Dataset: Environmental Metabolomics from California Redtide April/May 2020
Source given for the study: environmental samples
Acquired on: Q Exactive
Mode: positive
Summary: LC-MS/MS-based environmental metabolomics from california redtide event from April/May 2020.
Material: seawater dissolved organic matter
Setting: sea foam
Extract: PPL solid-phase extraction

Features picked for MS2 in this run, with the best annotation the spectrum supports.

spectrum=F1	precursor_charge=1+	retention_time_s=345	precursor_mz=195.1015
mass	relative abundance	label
195.1015	0.37	C11H15O3+ (precursor)
177.1274	0.34
177.0911	0.45	C11H13O2+ loss of H2O
159.1169	0.26
153.0910	0.32	C9H13O2+ loss of C2H2O
149.1326	0.23
149.0962	0.56	C10H13O+ loss of CH2O2
135.1168	0.30
135.0805	1.00	C9H11O+ loss of C2H4O2
131.0857	0.44
121.1014	0.39
121.0650	0.26	C8H9O+ loss of C3H6O2
119.0858	0.24	C9H11+ loss of C2H4O3
117.0702	0.30	C9H9+ loss of C2H6O3
107.0859	0.78	C8H11+ loss of C3H4O3
105.0703	0.29	C8H9+ loss of C3H6O3
95.0860	0.23	C7H11+
95.0497	0.27	C6H7O+
93.0704	0.57	C7H9+
91.0548	0.34	C7H7+
81.0705	0.31	C6H9+
79.0549	0.36	C6H7+
Annotation: Ion formula C11H15O3+; adduct and structure open.

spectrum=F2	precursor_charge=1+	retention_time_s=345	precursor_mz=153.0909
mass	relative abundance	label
153.0909	0.31	C9H13O2+ (precursor)
135.0804	0.09	C9H11O+ loss of H2O
125.0962	0.09	C8H13O+ loss of CO
111.0805	0.05	C7H11O+ loss of C2H2O
111.0443	1.00	C6H7O2+ loss of C3H6
109.0651	0.02	C7H9O+ loss of C2H4O
107.0858	0.15	C8H11+ loss of CH2O2
107.0494	0.03	C7H7O+ loss of C2H6O
95.0496	0.09	C6H7O+ loss of C3H6O
93.0703	0.11	C7H9+ loss of C2H4O2
91.0547	0.03	C7H7+ loss of C2H6O2
83.0497	0.08	C5H7O+ loss of C4H6O
81.0705	0.02	C6H9+ loss of C3H4O2
79.0548	0.06
Annotation: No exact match. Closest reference: 2-Methyl-5-(prop-1-en-2-yl)cyclohex-3-enone, C=C(C)C1C=CC(C)C(=O)C1 ([M+H]+ 151.1117), shifted by +1.9793 (+O -CH2). 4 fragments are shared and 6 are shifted. So [M+H]+ of C9H12O2. The scaffold is a hypothesis. Possibly an in-source product of F1.

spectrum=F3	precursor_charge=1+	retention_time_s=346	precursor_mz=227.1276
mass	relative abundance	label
209.1172	0.07	C12H17O3+ loss of H2O
191.1067	0.09	C12H15O2+ loss of 2 H2O
181.1222	1.00	C11H17O2+ loss of CH2O2
169.0860	0.17	C9H13O3+ loss of C3H6O
167.1067	0.15	C10H15O2+ loss of C2H4O2
163.1117	0.11	C11H15O+ loss of CH2O2 + H2O
149.0961	0.16	C10H13O+ loss of C2H6O3
145.1012	0.09
139.1117	0.25	C9H15O+ loss of C3H4O3
131.0856	0.11
123.0807	0.21
121.1014	0.17
111.0444	0.16	C6H7O2+
109.1015	0.12	C8H13+
109.0652	0.09	C7H9O+
107.0859	0.26	C8H11+
105.0702	0.07	C8H9+
101.0238	0.13	C4H5O3+
99.0445	0.56	C5H7O2+
95.0860	0.09	C7H11+
93.0704	0.12	C7H9+
81.0705	0.10	C6H9+
Annotation: C12H19O4+; most likely C12H18O4 as [M+H]+. No structure assigned.

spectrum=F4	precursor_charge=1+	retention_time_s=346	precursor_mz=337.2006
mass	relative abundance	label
337.2000	1.00	C19H29O5+ (precursor)
319.1536	0.40
175.1118	0.37	C12H15O+
163.1117	0.43	C11H15O+
149.0961	0.70	C10H13O+
145.1012	0.60
143.0856	0.33	C11H11+
137.0598	0.39	C8H9O2+
133.1013	0.37
131.0856	0.59
123.0805	0.34
121.1014	0.48
119.0857	0.41	C9H11+
109.0650	0.53	C7H9O+
107.0858	0.96	C8H11+
105.0702	0.53	C8H9+
99.0445	0.73	C5H7O2+
95.0496	0.69	C6H7O+
93.0704	0.58	C7H9+
91.0547	0.41	C7H7+
81.0705	0.47	C6H9+
79.0548	0.50	C6H7+
Annotation: Ion formula C19H29O5+; adduct and structure open.

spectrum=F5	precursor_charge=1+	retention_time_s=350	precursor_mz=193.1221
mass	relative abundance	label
193.1220	0.47	C12H17O2+ (precursor)
175.1117	0.36	C12H15O+ loss of H2O
157.1011	0.12	C12H13+ loss of 2 H2O
151.1116	0.09	C10H15O+ loss of C2H2O
149.0962	0.09	C10H13O+ loss of C2H4O
147.1168	0.36
147.0804	0.21	C10H11O+ loss of C2H6O
135.0804	0.33	C9H11O+ loss of C3H6O
133.1012	1.00
133.0649	0.27	C9H9O+ loss of C3H8O
131.0856	0.18
129.0700	0.15	C10H9+ loss of C2H8O2
119.0857	0.44	C9H11+ loss of C3H6O2
109.0651	0.13	C7H9O+ loss of C5H8O
107.0859	0.16	C8H11+ loss of C4H6O2
105.0702	0.51	C8H9+ loss of C4H8O2
95.0860	0.10	C7H11+ loss of C5H6O2
95.0496	0.12	C6H7O+ loss of C6H10O
93.0704	0.27	C7H9+
91.0547	0.36	C7H7+
81.0704	0.14	C6H9+
79.0548	0.16	C6H7+
Annotation: Ion formula C12H17O2+; adduct and structure open.

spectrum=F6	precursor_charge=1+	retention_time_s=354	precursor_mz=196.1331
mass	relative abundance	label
196.1332	0.52	C11H18NO2+ (precursor)
178.1225	1.00	C11H16NO+ loss of H2O
152.1064	0.02
150.1267	0.04
150.0906	0.12	C9H12NO+ loss of C2H6O
136.0845	0.03
133.0651	0.03
132.0889	0.02
122.0964	0.05	C8H12N+ loss of C3H6O2
108.0889	0.03
107.0859	0.04	C8H11+ loss of C3H7NO2
105.0703	0.04	C8H9+ loss of C3H9NO2
95.0862	0.03
94.0738	0.02
93.0704	0.03
81.0704	0.02
79.0548	0.02
Annotation: Ion formula C11H18NO2+; adduct and structure open.

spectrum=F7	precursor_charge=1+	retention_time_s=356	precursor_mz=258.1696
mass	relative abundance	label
181.1221	1.00	C11H17O2+ loss of C2H7NO2
163.1116	0.82	C11H15O+ loss of C2H9NO3
148.0881	0.13	C10H12O+•
145.1011	0.50
143.0855	0.05	C11H11+
139.1118	0.03
135.1168	0.11	C10H15+
130.0778	0.11	C10H10+•
123.0805	0.08
121.1013	0.55
121.0651	0.03
119.0857	0.10	C9H11+
117.0701	0.12	C9H9+
107.0858	0.14	C8H11+
105.0702	0.27	C8H9+
97.0652	0.03
95.0859	0.03
95.0495	0.11	C6H7O+
93.0703	0.22	C7H9+
91.0546	0.07	C7H7+
81.0704	0.03
79.0548	0.06	C6H7+
Annotation: Ion formula C13H24NO4+; adduct and structure open.

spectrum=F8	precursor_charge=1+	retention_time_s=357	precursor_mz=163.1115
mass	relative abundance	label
163.1117	1.00	C11H15O+ (precursor)
148.0882	0.08	C10H12O+•
145.1012	0.23
145.0648	0.02
143.0856	0.02
135.1168	0.06	C10H15+ loss of CO
135.0805	0.04	C9H11O+ loss of C2H4
130.0779	0.05	C10H10+•
121.1014	0.16
121.0650	0.04	C8H9O+ loss of C3H6
119.0858	0.05	C9H11+ loss of C2H4O
117.0701	0.09	C9H9+ loss of C2H6O
115.0545	0.01	C9H7+ loss of C2H8O
109.0654	0.01	C7H9O+ loss of C4H6
107.0859	0.09	C8H11+ loss of C3H4O
107.0495	0.06	C7H7O+ loss of C4H8
105.0703	0.11	C8H9+ loss of C3H6O
95.0496	0.03	C6H7O+ loss of C5H8
93.0704	0.09	C7H9+ loss of C4H6O
91.0547	0.06	C7H7+ loss of C4H8O
81.0705	0.03	C6H9+ loss of C5H6O
79.0548	0.05	C6H7+ loss of C5H8O
Annotation: Ion formula C11H15O+; adduct and structure open. May be an in-source fragment of F7.

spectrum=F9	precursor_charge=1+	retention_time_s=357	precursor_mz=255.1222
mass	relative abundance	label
255.1221	0.10	C13H19O5+ (precursor)
237.1119	0.08	C13H17O4+ loss of H2O
213.1119	0.17	C11H17O4+ loss of C2H2O
197.0807	0.24	C10H13O4+ loss of C3H6O
195.1014	0.10	C11H15O3+ loss of C2H4O2
173.0961	0.07	C12H13O+ loss of CH6O4
167.1065	0.11	C10H15O2+ loss of C3H4O3
153.0909	0.08	C9H13O2+
149.0960	0.13	C10H13O+
139.1116	0.06	C9H15O+
131.0856	0.08
123.0806	0.09
121.1013	0.11
109.1014	0.10	C8H13+
109.0651	0.11	C7H9O+
107.0858	0.23	C8H11+
101.0237	0.32	C4H5O3+
99.0444	1.00	C5H7O2+
97.0652	0.08	C6H9O+
95.0860	0.08	C7H11+
93.0703	0.08	C7H9+
81.0704	0.08	C6H9+
Annotation: C13H19O5+; most likely C13H18O5 as [M+H]+. No structure assigned.

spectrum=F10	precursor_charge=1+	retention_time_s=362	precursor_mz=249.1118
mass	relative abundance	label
249.1122	1.00	C14H17O4+ (precursor)
231.1378	0.76
221.1170	0.53	C13H17O3+ loss of CO
213.1273	0.45
193.0859	0.43	C11H13O3+ loss of C3H4O
193.0496	0.58	C10H9O4+ loss of C4H8
171.1168	0.41	C13H15+ loss of CH2O4
165.0547	0.97	C9H9O3+ loss of C5H8O
161.0961	0.53	C11H13O+ loss of C3H4O3
147.0804	0.40	C10H11O+
145.1012	0.40
133.1013	0.50
123.0807	0.39
121.0650	0.39	C8H9O+
119.0858	0.56	C9H11+
109.0651	0.49	C7H9O+
107.0859	0.40	C8H11+
105.0702	0.52	C8H9+
95.0496	0.52	C6H7O+
93.0704	0.44	C7H9+
91.0547	0.39	C7H7+
81.0705	0.40	C6H9+
Annotation: Ion formula C14H17O4+; adduct and structure open.

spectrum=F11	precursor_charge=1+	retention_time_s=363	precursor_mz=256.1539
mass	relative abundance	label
239.1276	1.00	C13H19O4+ loss of NH3
221.1171	0.50	C13H17O3+ loss of H2O + NH3
203.1066	0.14	C13H15O2+ loss of 2 H2O + NH3
197.1172	0.20	C11H17O3+ loss of C2H5NO
193.1223	0.07	C12H17O2+ loss of CH5NO2
181.0858	0.08	C10H13O3+ loss of C3H9NO
179.1066	0.27	C11H15O2+ loss of C2H7NO2
163.0753	0.16	C10H11O2+ loss of C3H11NO2
161.0960	0.16	C11H13O+ loss of C2H9NO3
155.1065	0.12	C9H15O2+
153.0909	0.12	C9H13O2+
139.0753	0.14	C8H11O2+
137.0961	0.40	C9H13O+
125.0962	0.45	C8H13O+
121.0649	0.09	C8H9O+
111.0443	0.07	C6H7O2+
109.0651	0.07	C7H9O+
107.0858	0.19	C8H11+
97.0652	0.15	C6H9O+
95.0860	0.18	C7H11+
93.0704	0.06	C7H9+
85.0290	0.25	C4H5O2+
Annotation: C13H22NO4+; most likely C13H18O4 as [M+NH4]+. No structure assigned.

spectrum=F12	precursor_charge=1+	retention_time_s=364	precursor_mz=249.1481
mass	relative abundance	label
249.1481	1.00	C15H21O3+ (precursor)
231.1377	0.49	C15H19O2+ loss of H2O
221.1169	0.33	C13H17O3+ loss of C2H4
213.1273	0.25	C15H17O+ loss of 2 H2O
193.0859	0.27	C11H13O3+ loss of C4H8
193.0495	0.32
185.1324	0.26	C14H17+ loss of CH2O2 + H2O
171.1168	0.36	C13H15+ loss of C2H6O3
165.0546	0.51	C9H9O3+ loss of C6H12
161.0961	0.32	C11H13O+ loss of C4H8O2
147.1168	0.30
145.1012	0.31
133.1012	0.37
131.0856	0.26
119.0857	0.41	C9H11+
109.0651	0.33	C7H9O+
107.0859	0.27	C8H11+
105.0702	0.37	C8H9+
95.0496	0.34	C6H7O+
93.0704	0.32	C7H9+
91.0547	0.26	C7H7+
81.0705	0.30	C6H9+
Annotation: Ion formula C15H21O3+; adduct and structure open.

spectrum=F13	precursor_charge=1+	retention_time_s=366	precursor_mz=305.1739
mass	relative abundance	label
305.1740	1.00	C18H25O4+ (precursor)
287.1642	0.37	C18H23O3+ loss of H2O
247.1327	0.30
159.1168	0.25	C12H15+
145.1012	0.34
143.0855	0.22	C11H11+
137.0597	0.36	C8H9O2+
135.0805	0.25	C9H11O+
131.0856	0.30
121.1013	0.23
121.0650	0.22	C8H9O+
119.0857	0.27	C9H11+
117.0700	0.23	C9H9+
109.0650	0.31	C7H9O+
107.0858	0.36	C8H11+
105.0702	0.33	C8H9+
95.0860	0.27	C7H11+
95.0496	0.23	C6H7O+
93.0703	0.40	C7H9+
91.0547	0.29	C7H7+
81.0705	0.28	C6H9+
79.0548	0.27	C6H7+
Annotation: Level 3: related to the [M+H-H2O]+ ion of 12,15-dihydroxy-7-methyl-8-oxabicyclo[11.3.0]hexadeca-2,10-dien-9-one, CC1CCCC=CC2CC(O)CC2C(O)C=CC(=O)O1, with +C2H2O (+42.0106 Da). (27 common, 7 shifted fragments) Ion formula C18H25O4+. The scaffold is a hypothesis.

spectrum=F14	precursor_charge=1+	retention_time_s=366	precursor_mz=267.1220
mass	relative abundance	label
267.1223	0.37	C14H19O5+ (precursor)
249.1119	1.00	C14H17O4+ loss of H2O
231.1371	0.05
231.1015	0.12	C14H15O3+ loss of 2 H2O
221.1170	0.16	C13H17O3+ loss of CH2O2
203.1066	0.08	C13H15O2+ loss of CH2O2 + H2O
193.0495	0.18	C10H9O4+ loss of C4H10O
189.0909	0.07	C12H13O2+ loss of C2H6O3
165.0546	0.15	C9H9O3+
161.0960	0.07	C11H13O+
147.1168	0.06
145.1011	0.04
137.0596	0.04	C8H9O2+
133.1012	0.05
119.0857	0.05	C9H11+
109.1015	0.05	C8H13+
109.0651	0.06	C7H9O+
107.0858	0.06	C8H11+
105.0702	0.05	C8H9+
95.0860	0.05	C7H11+
93.0703	0.05	C7H9+
81.0704	0.06	C6H9+
Annotation: C14H19O5+; most likely C14H18O5 as [M+H]+. No structure assigned.

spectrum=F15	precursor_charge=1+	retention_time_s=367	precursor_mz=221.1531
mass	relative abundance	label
221.1531	1.00	C14H21O2+ (precursor)
203.1430	0.55	C14H19O+ loss of H2O
203.1066	0.45
175.1118	0.46	C12H15O+ loss of C2H6O
161.1324	0.42	C12H17+ loss of C2H4O2
161.0960	0.70	C11H13O+ loss of C3H8O
157.1012	0.34	C12H13+ loss of C2H8O2
147.0805	0.39	C10H11O+ loss of C4H10O
145.1012	0.60
143.0855	0.45	C11H11+ loss of C3H10O2
135.0805	0.46	C9H11O+ loss of C5H10O
133.1013	0.56
121.0650	0.38	C8H9O+
119.0858	0.66	C9H11+
117.0701	0.41	C9H9+
107.0859	0.38	C8H11+
107.0495	0.34	C7H7O+
105.0703	0.60	C8H9+
95.0860	0.36	C7H11+
93.0704	0.62	C7H9+
91.0547	0.43	C7H7+
79.0549	0.37	C6H7+
Annotation: Ion formula C14H21O2+; adduct and structure open.

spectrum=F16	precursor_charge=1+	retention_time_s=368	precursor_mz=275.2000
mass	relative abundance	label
275.2006	0.95	C18H27O2+ (precursor)
257.1901	0.72	C18H25O+ loss of H2O
239.1792	0.39	C18H23+ loss of 2 H2O
217.1585	0.49	C15H21O+ loss of C3H6O
199.1480	0.85	C15H19+ loss of C3H8O2
183.1168	0.40
159.1168	0.69	C12H15+
157.1011	0.63	C12H13+
149.0961	0.41	C10H13O+
147.1168	0.70
145.1012	0.62
143.0855	0.48	C11H11+
133.1012	0.52
131.0856	0.51
119.0857	0.73	C9H11+
109.1014	1.00	C8H13+
107.0858	0.53	C8H11+
105.0702	0.66	C8H9+
99.0444	0.39	C5H7O2+
95.0860	0.73	C7H11+
93.0703	0.48	C7H9+
81.0705	0.46	C6H9+
Annotation: Ion formula C18H27O2+; adduct and structure open.

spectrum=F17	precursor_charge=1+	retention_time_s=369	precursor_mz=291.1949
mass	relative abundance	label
291.1951	0.78	C18H27O3+ (precursor)
273.1849	1.00	C18H25O2+ loss of H2O
233.1534	0.67	C15H21O2+ loss of C3H6O
171.1166	0.51	C13H15+
157.1012	0.54	C12H13+
149.0961	0.49	C10H13O+
147.1167	0.68
145.1012	0.77
133.1012	0.65
131.0856	0.84
121.1013	0.51
119.0857	0.83	C9H11+
109.1015	0.51	C8H13+
109.0651	0.57	C7H9O+
107.0858	0.72	C8H11+
105.0702	0.84	C8H9+
95.0860	0.68	C7H11+
95.0496	0.49	C6H7O+
93.0703	0.76	C7H9+
91.0547	0.59	C7H7+
81.0704	0.66	C6H9+
79.0548	0.56	C6H7+
Annotation: Ion formula C18H27O3+; adduct and structure open.

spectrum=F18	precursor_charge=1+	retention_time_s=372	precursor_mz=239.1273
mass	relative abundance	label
239.1271	0.54	C13H19O4+ (precursor)
221.1170	0.61	C13H17O3+ loss of H2O
203.1065	0.31	C13H15O2+ loss of 2 H2O
197.1170	0.28	C11H17O3+ loss of C2H2O
181.0858	0.20	C10H13O3+ loss of C3H6O
179.1065	0.60	C11H15O2+ loss of C2H4O2
163.0752	0.36	C10H11O2+ loss of C3H8O2
161.0959	0.42	C11H13O+ loss of C2H6O3
155.1065	0.22	C9H15O2+ loss of C4H4O2
153.0909	0.27	C9H13O2+ loss of C4H6O2
139.0753	0.39	C8H11O2+
137.0960	0.91	C9H13O+
125.0962	1.00	C8H13O+
121.0649	0.27	C8H9O+
113.0963	0.17	C7H13O+
109.1014	0.19	C8H13+
109.0650	0.19	C7H9O+
107.0858	0.56	C8H11+
97.0652	0.43	C6H9O+
95.0859	0.51	C7H11+
93.0703	0.18	C7H9+
85.0289	0.88	C4H5O2+
Annotation: C13H19O4+; most likely C13H18O4 as [M+H]+. No structure assigned.

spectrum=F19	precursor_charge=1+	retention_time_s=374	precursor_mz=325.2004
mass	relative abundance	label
325.1992	0.19	C18H29O5+ (precursor)
307.1897	0.27	C18H27O4+ loss of H2O
289.1795	0.67	C18H25O3+ loss of 2 H2O
165.0910	0.35	C10H13O2+
163.1117	0.29	C11H15O+
145.1011	0.22
139.0753	0.15	C8H11O2+
137.0961	0.42	C9H13O+
133.1013	0.17
131.0856	0.14
127.0755	0.41	C7H11O2+
123.0806	1.00
121.1013	0.14
121.0650	0.15	C8H9O+
119.0857	0.23	C9H11+
111.0807	0.17	C7H11O+
109.0651	0.16	C7H9O+
107.0858	0.20	C8H11+
105.0702	0.18	C8H9+
93.0703	0.19	C7H9+
91.0547	0.14	C7H7+
81.0705	0.19	C6H9+
Annotation: Ion formula C18H29O5+; adduct and structure open.

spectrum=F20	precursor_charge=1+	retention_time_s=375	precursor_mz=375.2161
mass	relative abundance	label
375.2160	1.00	C22H31O5+ (precursor)
149.0960	0.28	C10H13O+
147.0804	0.35	C10H11O+
145.1012	0.42
135.0805	0.38	C9H11O+
133.1012	0.35
131.0856	0.43
129.0699	0.31	C10H9+
123.0806	0.29
121.0651	0.30	C8H9O+
119.0858	0.48	C9H11+
117.0702	0.38	C9H9+
109.0651	0.50	C7H9O+
107.0859	0.41	C8H11+
107.0495	0.32	C7H7O+
105.0703	0.50	C8H9+
95.0860	0.37	C7H11+
95.0496	0.37	C6H7O+
93.0704	0.55	C7H9+
91.0547	0.49	C7H7+
81.0705	0.47	C6H9+
79.0548	0.44	C6H7+
Annotation: Ion formula C22H31O5+; adduct and structure open.
